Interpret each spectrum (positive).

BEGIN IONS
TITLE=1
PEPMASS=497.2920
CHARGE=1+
107.085 21 C8H11+
109.101 20 C8H13+
119.086 14 C9H11+
133.103 18
135.117 13 C10H15+
145.102 31 C11H13+
147.118 26 C11H15+
159.117 48 C12H15+
161.132 21 C12H17+
171.116 11 C13H15+
173.132 21 C13H17+
185.132 14 C14H17+
187.147 14
199.147 21
201.164 11 C15H21+
213.164 30 C16H21+
215.178 13
227.179 21 C17H23+
231.174 20 C16H23O+
241.195 15 C18H25+
253.193 12
255.210 15 C19H27+
291.232 46 C19H31O2+
305.247 43 C20H33O2+
399.325 100 C27H43O2+
400.326 32
417.335 87 C27H45O3+
418.339 30
END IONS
Putatively CARP toxin (C27H48O8S, [M+H-2H2O]+): CC(CCCC(CO)COS(=O)(=O)O)C1CCC2C3C(O)CC4CC(O)CCC4(C)C3CC(O)C12C. Belongs to Steroids and steroid derivatives. It comes off at 257 s.

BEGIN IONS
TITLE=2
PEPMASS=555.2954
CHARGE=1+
126.020 2
253.201 3
255.208 2
381.311 2
393.268 2
421.295 2
439.322 7
440.322 3
442.334 3
457.327 13 C27H46NaO4+
458.327 8
475.339 100 C27H48NaO5+
476.345 25
502.297 5
END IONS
Likely formula C27H48O8S ([M+Na]+, ion C27H48NaO8S+). Class: Steroids and steroid derivatives. It comes off at 258 s.

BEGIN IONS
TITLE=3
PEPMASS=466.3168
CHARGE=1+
145.101 15 C11H13+
158.080 28 C7H12NO3+
159.115 28
171.114 14
183.114 12
185.092 10
185.131 21
187.147 13
198.106 11
199.151 20
201.164 21 C15H21+
209.132 32 C16H17+
211.149 28 C16H19+
213.168 16
215.179 15
225.167 12
227.143 35 C16H19O+
227.178 22
237.165 12
239.174 10
241.161 22
255.176 10
295.240 10
319.243 60 C24H31+
337.252 100 C24H33O+
338.261 19
412.283 97
413.290 17 C23H41O6+
END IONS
[M+H]+ of C26H43NO6. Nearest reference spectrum glycocholic acid, CC(CCC(=O)NCC(=O)O)C1CCC2C3C(O)CC4CC(O)CCC4(C)C3CC(O)C12C; the fit is partial, so an isomer is as likely. Compound class: Lipids and lipid-like molecules / Steroids and steroid derivatives. It comes off at 270 s.

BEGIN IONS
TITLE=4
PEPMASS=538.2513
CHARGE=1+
148.002 1
184.075 4
197.133 1
351.067 1
393.241 1
499.294 1
500.224 1
502.227 11 C28H28F2N6O+•
503.238 2 C28H29F2N6O+
504.214 1 C27H25F3N7+
520.243 17 C28H29F3N7+
521.245 5
522.237 2 C28H29F3N6O+•
536.239 4
538.252 100 C28H31F3N7O+ precursor
END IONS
C28H31F3N7O+ fits the precursor and fragments; [M+H]+ of C28H30F3N7O. Structure not assigned. It comes off at 276 s.

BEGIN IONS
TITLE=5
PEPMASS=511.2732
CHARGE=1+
119.087 13
133.103 20
135.114 13
145.103 26
147.120 12 C8H19S+
157.102 15 C12H13+
159.116 26
161.131 10
171.115 10
173.132 22 C13H17+
175.149 9 C13H19+
185.133 20 C14H17+
187.148 10 C14H19+
201.162 12
211.144 14
213.165 21
231.169 13
241.192 14
251.173 12
293.221 11
295.243 13 C22H31+
305.214 18 C16H33O3S+
319.235 19
337.249 9
413.304 100 C27H41O3+
414.307 21
431.316 55 C27H43O4+
432.319 8
END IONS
Ion formula C27H43O7S+; adduct and structure open. It comes off at 278 s.

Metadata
Listed for the study as a whole: Alouatta sara, Amazona leucocephala, apteryx mantelli, Arapaima gigas
Instrument: maXis
Run details: method: Kinetex Polar C18, qTOF maXis, positive mode; extract: methanol, 6x diluted
Project: FB-IIN-GNPS Bile acids animal extracts 88 pos
Keywords: bile acids, animal extract
